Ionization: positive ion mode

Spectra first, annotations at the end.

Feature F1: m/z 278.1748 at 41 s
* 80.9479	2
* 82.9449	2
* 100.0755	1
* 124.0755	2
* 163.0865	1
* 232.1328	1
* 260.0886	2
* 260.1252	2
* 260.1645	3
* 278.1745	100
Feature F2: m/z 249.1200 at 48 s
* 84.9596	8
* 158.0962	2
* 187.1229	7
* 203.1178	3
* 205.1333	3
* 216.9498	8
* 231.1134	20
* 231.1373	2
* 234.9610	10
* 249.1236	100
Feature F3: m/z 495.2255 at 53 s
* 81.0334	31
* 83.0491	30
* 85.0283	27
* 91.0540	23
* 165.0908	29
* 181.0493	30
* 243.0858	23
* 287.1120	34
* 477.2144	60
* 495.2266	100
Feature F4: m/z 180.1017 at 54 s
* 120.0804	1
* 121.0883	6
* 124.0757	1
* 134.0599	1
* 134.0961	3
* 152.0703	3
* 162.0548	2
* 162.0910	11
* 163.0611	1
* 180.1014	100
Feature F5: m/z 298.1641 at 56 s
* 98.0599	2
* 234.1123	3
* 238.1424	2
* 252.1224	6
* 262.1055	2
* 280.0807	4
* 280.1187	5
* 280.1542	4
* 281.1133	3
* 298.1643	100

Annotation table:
F1 (278.1748): Ion formula C16H24NO3+; adduct and structure open.
Peak assignments: 100.0755 = C5H10NO+; 124.0755 = C7H10NO+; 232.1328 = C14H18NO2+ (C2H6O lost); 260.1645 = C16H22NO2+ (H2O lost); 278.1745 = C16H24NO3+ (precursor)
F2 (249.1200): No confident match or formula.
F3 (495.2255): Level 4: C22H39O10S+.
Peak assignments: 81.0334 = C5H5O+; 83.0491 = C5H7O+; 85.0283 = C4H5O2+; 91.0540 = C7H7+; 165.0908 = C10H13O2+; 181.0493 = C9H9O4+; 243.0858 = C11H15O6+; 287.1120 = C13H19O7+; 477.2144 = C22H37O9S+ (H2O lost); 495.2266 = C22H39O10S+ (precursor)
F4 (180.1017): C10H14NO2+; most likely C10H13NO2 as [M+H]+. No structure assigned.
Ranked candidates for C10H13NO2 [M+H]+: fusaric acid, CCCCc1ccc(C(=O)O)nc1 (0.10); 3-(5-ethyl-2-pyridinyl)propanoic acid, CCc1ccc(CCC(=O)O)nc1 (0.04); none of these (0.86)
Peak assignments: 120.0804 = C8H10N+ (C2H4O2 lost); 124.0757 = C7H10NO+ (C3H4O lost); 134.0599 = C8H8NO+ (C2H6O lost); 134.0961 = C9H12N+ (CH2O2 lost); 152.0703 = C8H10NO2+ (C2H4 lost); 162.0910 = C10H12NO+ (H2O lost); 180.1014 = C10H14NO2+ (precursor)
F5 (298.1641): Ion formula C15H24NO5+; adduct and structure open.
Peak assignments: 98.0599 = C5H8NO+; 234.1123 = C13H16NO3+ (C2H8O2 lost); 238.1424 = C13H20NO3+ (C2H4O2 lost); 252.1224 = C13H18NO4+ (C2H6O lost); 280.1542 = C15H22NO4+ (H2O lost); 298.1643 = C15H24NO5+ (precursor)
